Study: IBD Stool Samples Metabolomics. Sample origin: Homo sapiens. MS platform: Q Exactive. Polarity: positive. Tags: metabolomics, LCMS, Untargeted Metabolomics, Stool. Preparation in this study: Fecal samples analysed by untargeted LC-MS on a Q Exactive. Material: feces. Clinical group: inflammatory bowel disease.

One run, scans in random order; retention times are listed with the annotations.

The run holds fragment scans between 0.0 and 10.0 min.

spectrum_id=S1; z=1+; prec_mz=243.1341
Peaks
50.9179	8
52.0055	8
72.0812	18 C4H10N+
84.0446	47 C4H6NO+
84.0812	14 C5H10N+
86.0966	100 C5H12N+
95.0858	13 C7H11+
98.0966	12 C6H12N+
123.0445	13 C7H7O2+
125.0602	12 C7H9O2+
129.1025	21 C6H13N2O+
132.1024	45 C6H14NO2+
139.1491	11 C10H19+
197.1288	46 C10H17N2O2+ (loss of CH2O2)
207.8399	10
221.9311	12
226.1807	13
Assignment: Composition C11H19N2O4+; not identified further. Class: Carboxylic acids and derivatives. Retention time: 39 s.

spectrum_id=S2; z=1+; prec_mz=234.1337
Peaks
59.0497	6 C3H7O+
60.9419	5
72.0447	6 C3H6NO+
88.0394	13 C3H6NO2+
104.0707	100 C4H10NO2+
113.9639	21
131.9745	5
193.9305	16
202.1081	8 C9H16NO4+ (loss of CH4O)
212.2620	8
216.1229	11 C10H18NO4+ (loss of H2O)
234.1338	9 C10H20NO5+ precursor
Assignment: C10H20NO5+; most likely C10H19NO5 as [M+H]+. No structure assigned. Class: Carboxylic acids and derivatives. Retention time: 107 s.
Chance of each structure for C10H19NO5 [M+H]+: Methyl pantothenate, COC(=O)CCNC(=O)C(O)C(C)(C)CO: 44%; other: 56%

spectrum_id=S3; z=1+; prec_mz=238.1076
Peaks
73.0288	3
89.0598	11 C4H9O2+
122.0607	3
133.0866	2
164.0708	100 C9H10NO2+ (loss of C3H6O2)
165.0743	15
182.0820	3
195.1245	3
Assignment: C12H16NO4+; most likely C12H15NO4 as [M+H]+. No structure assigned. Retention time: 165 s.
Chance of each structure for C12H15NO4 [M+H]+: CCC(=O)Nc1cc(CCC(=O)O)ccc1O (in silico): 11%; other: 89%

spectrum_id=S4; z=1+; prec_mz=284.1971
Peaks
50.0589	5
70.0655	7 C4H8N+
73.0288	12 C3H5O2+
81.0450	17 C4H5N2+
81.0700	9 C6H9+
83.0859	7 C6H11+
86.0967	8 C5H12N+
89.0598	17
95.0856	9 C7H11+
97.0288	6 C5H5O2+
97.1014	9 C7H13+
107.0607	19 C6H7N2+
124.0873	35 C6H10N3+
125.0712	32 C6H9N2O+
133.0864	9
142.0981	32 C6H12N3O+
248.1758	15 C14H22N3O+ (loss of 2 H2O)
248.9660	9
266.1867	100 C14H24N3O2+ (loss of H2O)
267.1901	17
284.1973	62 C14H26N3O3+ precursor
Assignment: C14H26N3O3+; most likely C14H25N3O3 as [M+H]+. No structure assigned. Retention time: 43 s.
Chance of each structure for C14H25N3O3 [M+H]+: CCCCCC(O)CC(=O)NC(CO)Cc1cnc[nH]1 (in silico): 7%; CCC(O)CCCCC(=O)NC(CO)Cc1cnc[nH]1 (in silico): 3%; O=C(CCCCCCCO)NC(CO)Cc1cnc[nH]1 (in silico): 3%; other: 87%

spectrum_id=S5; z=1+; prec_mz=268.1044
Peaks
60.0449	7 C2H6NO+
84.0811	5 C5H10N+
87.0557	3
88.0396	3
110.0717	5 C5H8N3+
117.0551	5 C5H9O3+
120.0813	3
136.0623	6 C5H6N5+
136.0761	5 C8H10NO+
137.0463	28 C5H5N4O+
152.0569	100 C5H6N5O+
153.0416	4
153.0606	5
160.0397	4
165.0548	5
178.0501	7
182.0819	11
188.0353	3
190.0505	6
208.0607	15
226.0716	5
250.0719	3
Assignment: C10H14N5O4+; most likely C10H13N5O4 as [M+H]+. No structure assigned. Class: Purine nucleosides. Retention time: 24 s.
Chance of each structure for C10H13N5O4 [M+H]+: 2'-Deoxyguanosine, N=c1nc(O)c2ncn(C3CC(O)C(CO)O3)c2[nH]1: 20%; Nc1nc2nn(C3CC(O)C(CO)O3)cc2c(=O)[nH]1: 6%; O=c1[nH]c(NC2CC(O)C(CO)O2)nc2nc[nH]c12: 5%; other: 69%

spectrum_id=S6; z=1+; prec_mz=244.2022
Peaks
70.0655	3
72.0811	6 C4H10N+
84.0446	3
84.0809	6 C5H10N+
86.0966	6 C5H12N+
100.0758	100 C5H10NO+
101.0792	6
112.1123	3
113.0347	2
114.0550	2
114.0916	15 C6H12NO+
128.1073	10 C7H14NO+
129.1025	3
129.1389	2
132.0659	3
171.1494	3
183.1133	2
227.1755	5 C12H23N2O2+ (loss of NH3)
228.1347	3
229.1552	4
244.2022	89 C12H26N3O2+ precursor
Assignment: C12H26N3O2+; most likely C12H25N3O2 as [M+H]+. No structure assigned. Class: Carboxylic acids and derivatives. Retention time: 21 s.
Chance of each structure for C12H25N3O2 [M+H]+: CCC(=O)NCCCCNCCCNC(C)=O (in silico): 17%; CCC(=O)NCCCNCCCCNC(C)=O (in silico): 4%; other: 79%

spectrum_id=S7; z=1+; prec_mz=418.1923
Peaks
59.0497	5
69.0339	3 C4H5O+
81.0338	4 C5H5O+
85.0286	49 C4H5O2+
87.0442	2 C4H7O2+
97.0286	92 C5H5O2+
98.0319	5
99.0441	4 C5H7O2+
103.0391	4 C4H7O3+
109.0286	2 C6H5O2+
113.0599	2 C6H9O2+
117.0549	7
127.0394	9 C6H7O3+
127.0758	5 C7H11O2+
143.0707	100 C7H11O3+
144.0739	8
145.0499	6 C6H9O4+
173.0813	6 C8H13O4+
185.0814	7 C9H13O4+
203.0920	18 C9H15O5+
204.0952	2
221.1022	3 C9H17O6+
Assignment: Level 3: related to the [M+NH4]+ ion of Palatinose, OCC1OC(OCC2OC(O)(CO)C(O)C2O)C(O)C(O)C1O, with +C3H6O (+58.0419 Da). That gives C15H28O12 ([M+NH4]+). Treat the relationship as a lead only. Retention time: 17 s.

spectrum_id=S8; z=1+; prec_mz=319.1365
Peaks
70.0654	3 C4H8N+
72.0810	6 C4H10N+
84.0448	2 C4H6NO+
84.0810	7 C5H10N+
86.0966	21 C5H12N+
87.0999	2
102.0550	3 C4H8NO2+
110.0714	2 C5H8N3+
128.0533	3
129.1027	3 C6H13N2O+
130.0866	2 C6H12NO2+
136.0759	2
143.1183	8 C7H15N2O+
148.0607	5 C5H10NO4+
157.1341	9 C8H17N2O+
173.1289	10 C8H17N2O2+
185.1288	4
185.1651	4
193.1602	2
201.1241	2
301.1265	5 C10H17N6O5+ (loss of H2O)
319.1366	100 C10H19N6O6+ precursor
Assignment: Level 4: C10H18N6O6 | [M+H]+. Retention time: 29 s.

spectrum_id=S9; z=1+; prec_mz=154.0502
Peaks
51.9405	1
72.9374	6
80.0496	3 C5H6N+ (loss of C2H2O3)
81.0702	1
90.9478	3
92.0496	2
108.0445	13 C6H6NO+ (loss of CH2O2)
109.0649	2
110.0603	7 C6H8NO+ (loss of CO2)
110.0714	2
111.0443	1
113.9639	16
114.0552	2
126.0552	5 C6H8NO2+ (loss of CO)
130.0173	2
130.9823	2
131.9746	5
136.0397	62 C7H6NO2+ (loss of H2O)
137.0430	4
137.0714	2
149.9617	2
154.0501	100 C7H8NO3+ precursor
Assignment: C7H8NO3+; most likely C7H7NO3 as [M+H]+. No structure assigned. Retention time: 29 s.
Chance of each structure for C7H7NO3 [M+H]+: 5-Aminosalicylic acid, Nc1ccc(O)c(C(=O)O)c1: 31%; Iso-maleimycin, O=C1NC(=O)C2=C1CC(O)C2: 6%; 2-Amino-5-hydroxybenzoic acid, Nc1ccc(O)cc1C(=O)O: 6%; 3-Hydroxyanthranilic acid, Nc1c(O)cccc1C(=O)O: 6%; other: 51%

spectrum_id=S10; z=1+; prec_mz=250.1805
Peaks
57.0340	3 C3H5O+
59.0496	36 C3H7O+
69.0702	4 C5H9+
79.0544	3 C6H7+
80.0497	24 C5H6N+
81.0701	3 C6H9+
85.9486	2
103.0393	3
114.0118	3
117.0914	5 C6H13O2+
215.9369	3
233.1532	3 C15H21O2+ (loss of NH3)
250.1803	100 C15H24NO2+ precursor
Assignment: Composition C15H24NO2+; not identified further. Retention time: 168 s.
Chance of each structure for C15H24NO2 [M]+: 10-pyridin-1-ium-1-yldecanoic acid, O=C(O)CCCCCCCCC[n+]1ccccc1: 42%; other: 58%

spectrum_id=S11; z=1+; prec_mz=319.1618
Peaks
60.0561	6
70.0655	38 C4H8N+
72.0812	11 C4H10N+
84.0810	19 C5H10N+
100.0758	10 C5H10NO+
101.0600	11 C5H9O2+
110.0715	10 C5H8N3+
116.0708	26 C5H10NO2+
118.0865	30 C5H12NO2+
129.1026	8 C6H13N2O+
130.0868	8 C6H12NO2+
144.0661	8 C6H10NO3+
158.0927	7 C6H12N3O2+
175.1197	12 C6H15N4O2+
186.0882	8 C7H12N3O3+
204.0983	40 C7H14N3O4+
229.1190	6 C10H17N2O4+ (loss of C2H6N2O2)
256.1295	8 C11H18N3O4+ (loss of CH5NO2)
274.1404	8 C11H20N3O5+ (loss of CH3NO)
301.1507	46 C12H21N4O5+ (loss of H2O)
302.1358	12 C12H20N3O6+ (loss of NH3)
319.1622	100 C12H23N4O6+ precursor
Assignment: C12H23N4O6+; most likely C12H22N4O6 as [M+H]+. No structure assigned. Class: Carboxylic acids and derivatives. Retention time: 17 s.

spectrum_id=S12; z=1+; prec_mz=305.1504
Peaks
90.9767	51
91.8897	9
121.0654	5 C8H9O+
124.0764	8 C7H10NO+
138.0919	9 C8H12NO+
140.0172	13
144.0816	6 C10H10N+
164.0711	5 C9H10NO2+
180.1034	7
181.1064	7
193.8669	5
200.1081	9 C13H14NO+
217.1336	8 C13H17N2O+ (loss of C3H4O3)
242.1191	5
245.1288	80 C14H17N2O2+ (loss of C2H4O2)
245.1662	5
246.1326	10
258.1134	7 C15H16NO3+ (loss of CH5NO)
260.7600	5
287.1393	100 C16H19N2O3+ (loss of H2O)
288.1431	18
305.1508	18 C16H21N2O4+ precursor
Assignment: C16H21N2O4+; most likely C16H20N2O4 as [M+H]+. No structure assigned. Class: Pyrrolines. Retention time: 186 s.
Chance of each structure for C16H20N2O4 [M+H]+: CCC1=C(C=C2NC(=O)C(CCC(=O)O)=C2C)NC(=O)C1C: 14%; CCC1C(=O)NC(C=C2NC(=O)C(CCC(=O)O)=C2C)=C1C: 14%; other: 72%

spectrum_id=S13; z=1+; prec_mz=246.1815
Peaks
58.0656	10 C3H8N+
70.0655	15 C4H8N+
72.0811	36 C4H10N+
84.0809	60 C5H10N+
100.0758	12 C5H10NO+
104.1071	10 C5H14NO+
112.1123	23 C7H14N+
114.0664	7 C4H8N3O+
116.0708	9 C5H10NO2+
129.1026	22 C6H13N2O+
129.1389	20 C7H17N2+
130.0867	13 C6H12NO2+
132.0771	28 C4H10N3O2+
132.1023	11 C6H14NO2+
146.1655	10 C7H20N3+
147.1131	17 C6H15N2O2+ (loss of C5H9NO)
154.0865	8 C8H12NO2+ (loss of C3H12N2O)
172.0970	14 C8H14NO3+ (loss of C3H10N2)
186.0878	19
224.9326	7
229.1548	35 C11H21N2O3+ (loss of NH3)
246.1814	100 C11H24N3O3+ precursor
Assignment: C11H24N3O3+; most likely C11H23N3O3 as [M+H]+. No structure assigned. Class: Carboxylic acids and derivatives. Retention time: 14 s.
Chance of each structure for C11H23N3O3 [M+H]+: N8-succinylspermidine, NCCCNCCCCNC(=O)CCC(=O)O: 45%; other: 55%

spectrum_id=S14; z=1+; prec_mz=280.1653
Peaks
57.0704	5 C4H9+
62.0229	5 CH4NO2+
82.9451	11
84.9839	6
91.8893	13
94.8917	5
103.0393	6 C4H7O3+
120.0810	15 C8H10N+
132.1024	7 C6H14NO2+
149.0239	13 C8H5O3+
180.1017	7 C10H14NO2+
188.7857	5
191.0819	9 C10H11N2O2+ (loss of C4H11NO)
217.0972	26 C12H13N2O2+ (loss of C2H9NO)
217.1814	6
235.1078	100 C12H15N2O3+ (loss of C2H7N)
236.1113	15
265.7500	6
274.6996	6
Assignment: Composition C14H22N3O3+; not identified further. Retention time: 167 s.

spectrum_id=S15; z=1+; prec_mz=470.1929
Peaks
58.9038	5
62.8838	5
86.0968	6 C5H12N+
91.8899	12
110.0626	6
155.9858	6
165.1353	6
360.1341	10 C21H18N3O3+
377.1488	13 C19H23NO7+•
402.1447	15 C23H20N3O4+ (loss of CH8O3)
420.1556	39 C23H22N3O5+ (loss of CH6O2)
421.1584	13
438.1663	100 C23H24N3O6+ (loss of CH4O)
439.1698	34
447.9561	6
470.1929	15 C24H28N3O7+ precursor
Assignment: C24H28N3O7+; most likely C24H27N3O7 as [M+H]+. No structure assigned. Retention time: 185 s.

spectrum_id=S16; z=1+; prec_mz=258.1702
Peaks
51.9477	3
55.0547	4 C4H7+
69.0703	4 C5H9+
70.0655	34 C4H8N+
83.0856	6 C6H11+
86.0966	28
91.0545	3
91.8893	5
96.0015	4
97.1013	7 C7H13+
107.0857	5 C8H11+
116.0708	100 C5H10NO2+
116.1261	4
125.0965	8 C8H13O+
135.1171	5
146.1178	15
164.0949	10
205.0876	4
212.1651	10 C12H22NO2+ (loss of CH2O2)
237.1986	4
240.1597	14 C13H22NO3+ (loss of H2O)
258.1702	20 C13H24NO4+ precursor
Assignment: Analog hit: 3-hydroxyundecanoyl proline | CCCCCCCCC(O)CC(=O)N1CCCC1C(=O)O | [M+H]+ | delta -42.0470 | -C3H6. So [M+H]+ of C13H23NO4. The scaffold is a hypothesis. Retention time: 175 s.

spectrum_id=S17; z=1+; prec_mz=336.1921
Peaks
53.0206	3
78.0482	3
80.9480	4
86.0966	50 C5H12N+
87.0999	6
89.0597	5
91.8887	7
97.0649	4
103.0440	3
120.0810	43 C8H10N+
121.0844	4
124.0760	4
143.1183	100 C7H15N2O+
144.1215	8
166.0865	37 C9H12NO2+
171.1132	15 C8H15N2O2+
178.0865	5 C10H12NO2+
192.0276	4
205.0986	4
220.0970	7 C12H14NO3+
290.0558	4
291.1855	4
Assignment: C17H26N3O4+; most likely C17H25N3O4 as [M+H]+. No structure assigned. Retention time: 170 s.
Chance of each structure for C17H25N3O4 [M+H]+: Gly-Leu-Phe, CC(C)CC(NC(=O)CN)C(=O)NC(Cc1ccccc1)C(=O)O: 20%; Leu-Gly-Phe, CC(C)CC(N)C(=O)NCC(=O)NC(Cc1ccccc1)C(=O)O: 5%; Val-Ala-Phe, CC(NC(=O)C(N)C(C)C)C(=O)NC(Cc1ccccc1)C(=O)O: 4%; other: 71%

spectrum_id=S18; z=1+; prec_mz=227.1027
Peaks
70.0655	100 C4H8N+
71.0688	4
72.0811	6 C4H10N+
84.0445	27 C4H6NO+
84.0810	5 C5H10N+
86.0966	7 C5H12N+
90.9767	7
100.1122	53
101.1155	6
110.0716	4
116.0707	13 C5H10NO2+
129.1025	6 C6H13N2O+ (loss of C4H2O3)
139.0395	10 C7H7O3+ (loss of C3H8N2O)
154.0500	5 C7H8NO3+ (loss of C3H7NO)
163.9405	9
181.0974	70 C9H13N2O2+ (loss of CH2O2)
182.0453	5 C8H8NO4+ (loss of C2H7N)
186.9566	4
209.0924	92 C10H13N2O3+ (loss of H2O)
209.1652	11
210.0959	7
227.1029	12 C10H15N2O4+ precursor
Assignment: C10H15N2O4+; most likely C10H14N2O4 as [M+H]+. No structure assigned. Class: Carboxylic acids and derivatives. Retention time: 34 s.
Chance of each structure for C10H14N2O4 [M+H]+: Cyclo(Pro-Glu), O=C(O)CCC1NC(=O)C2CCCN2C1=O: 10%; other: 90%

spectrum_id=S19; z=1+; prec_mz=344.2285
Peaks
64.0906	4
65.0282	4
70.0656	9
72.0811	24
74.9509	4
75.0205	4
84.0811	5
86.0965	27
89.0598	100 C4H9O2+
116.0710	13
133.0864	61 C6H13O3+
152.1769	6
166.0505	21
177.1128	12 C8H17O4+
187.1083	40
215.1025	10
271.0740	5
272.8024	5
298.9865	6
327.2015	33 C14H31O8+ (loss of NH3)
328.2055	5
337.0395	6
Assignment: Composition C14H34NO8+; not identified further. Retention time: 132 s.

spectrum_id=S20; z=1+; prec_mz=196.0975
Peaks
56.0500	17 C3H6N+
73.0287	13 C3H5O2+
81.0337	100 C5H5O+
84.0810	32 C5H10N+
87.0442	21 C4H7O2+
89.0598	44 C4H9O2+
110.0602	14 C6H8NO+ (loss of C4H6O2)
120.0811	56 C8H10N+ (loss of C2H4O3)
126.0224	43
128.0457	13
129.1027	26
130.0867	18 C6H12NO2+ (loss of C4H2O)
133.0861	12
147.1133	24
149.9616	16
151.0619	33
152.0708	13 C8H10NO2+ (loss of C2H4O)
155.9744	14
172.9526	19
172.9779	13
178.0866	15 C10H12NO2+ (loss of H2O)
196.0975	86 C10H14NO3+ precursor
Assignment: Composition C10H14NO3+; not identified further. Retention time: 23 s.

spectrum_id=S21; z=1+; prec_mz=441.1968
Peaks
59.0496	18 C3H7O+
69.0339	8 C4H5O+
70.0657	7
81.0337	12 C5H5O+
84.0809	6
85.0286	75 C4H5O2+
97.0285	100 C5H5O2+
98.0319	6
99.0442	7 C5H7O2+
101.0600	10 C5H9O2+
103.0391	9 C4H7O3+
113.0600	20 C6H9O2+
117.0549	8 C5H9O3+
127.0393	15 C6H7O3+
127.0756	9 C7H11O2+
139.0757	5 C8H11O2+
143.0706	92 C7H11O3+
144.0740	8
145.0496	6 C6H9O4+
155.0708	8 C8H11O3+
185.0813	16 C9H13O4+
203.0921	24 C9H15O5+
Assignment: Composition C18H33O12+; not identified further. Retention time: 25 s.

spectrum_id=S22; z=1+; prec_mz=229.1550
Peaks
58.0656	2
60.0813	3 C3H10N+
70.0655	12 C4H8N+
72.0811	2
84.0810	3
88.0758	9 C4H10NO+
100.0758	71 C5H10NO+
112.0507	2
114.0664	3
114.0916	7 C6H12NO+
116.0708	4 C5H10NO2+
124.0760	2
142.0867	15 C7H12NO2+ (loss of C4H9NO)
170.0814	2
171.0764	3
184.1086	3
196.0611	5
213.1600	3
229.1549	100 C11H21N2O3+ precursor
Assignment: Composition C11H21N2O3+; not identified further. Retention time: 18 s.
Chance of each structure: Tmap, CC(C(=O)N1CCCC1C(=O)[O-])[N+](C)(C)C as [M]+: 23%; C[N+](C)(C)CCC(=O)N1CCCC1C(=O)O as [M]+ (in silico): 3%; other: 74%

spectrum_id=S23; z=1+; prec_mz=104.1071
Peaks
56.0500	4 C3H6N+ (loss of C2H8O)
58.0656	17 C3H8N+ dimethyliminium
59.0690	1
60.0449	3 C2H6NO+ (loss of C3H8)
60.0812	17 C3H10N+ protonated trimethylamine
60.9581	1
61.0111	8
61.0846	1
62.0605	1 C2H8NO+ (loss of C3H6)
69.0338	2
71.0294	1
80.0345	1
86.0602	4
86.0966	3 C5H12N+ (loss of H2O)
87.0042	4
87.0442	12
88.0394	1
88.0475	1
96.0093	1
97.0077	1
100.0244	1
104.1071	100 C5H14NO+ precursor
Assignment: Best structure, with high confidence: Choline, C[N+](C)(C)CCO (C5H14NO, [M]+). Class: Organonitrogen compounds. Retention time: 16 s.
Chance of each structure for C5H14NO [M]+: Choline, C[N+](C)(C)CCO: 91%; other: 9%

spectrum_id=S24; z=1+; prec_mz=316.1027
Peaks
72.0812	6 C4H10N+
84.0810	14 C5H10N+
86.0966	17 C5H12N+
116.0709	6 C5H10NO2+
129.1026	8
133.0611	8
157.1338	11
160.0396	10 C9H6NO2+
164.0341	5 C8H6NO3+
166.0502	37 C8H8NO3+
178.0503	16 C9H8NO3+
188.0347	6 C10H6NO3+
190.0505	10 C10H8NO3+
202.0504	4
208.0610	15 C10H10NO4+
232.0608	4 C12H10NO4+ (loss of CH8O4)
244.0607	4
262.0713	11 C13H12NO5+ (loss of 3 H2O)
280.0818	22 C13H14NO6+ (loss of 2 H2O)
298.0925	100 C13H16NO7+ (loss of H2O)
299.0961	16
316.1013	5 C13H18NO8+ precursor
Assignment: C13H18NO8+; most likely C13H17NO8 as [M+H]+. No structure assigned. Retention time: 22 s.

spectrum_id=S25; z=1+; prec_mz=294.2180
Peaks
72.0811	25 C4H10N+
84.0809	100 C5H10N+
85.0285	8 C4H5O2+
86.0966	8 C5H12N+
87.0442	6 C4H7O2+
97.0285	8 C5H5O2+
101.1076	5 C5H13N2+
120.0811	10 C8H10N+
129.1025	30 C6H13N2O+
130.0867	5 C6H12NO2+
136.0761	6 C8H10NO+
143.0706	11
147.1131	12 C6H15N2O2+
149.0598	8 C9H9O2+
185.0812	6
206.1179	46 C12H16NO2+ (loss of C4H12N2)
216.0656	6
223.1443	7 C12H19N2O2+ (loss of C4H9N)
276.1444	8
277.1544	5
277.1908	19 C16H25N2O2+ (loss of NH3)
294.2178	33 C16H28N3O2+ precursor
Assignment: Composition C16H28N3O2+; not identified further. Retention time: 25 s.
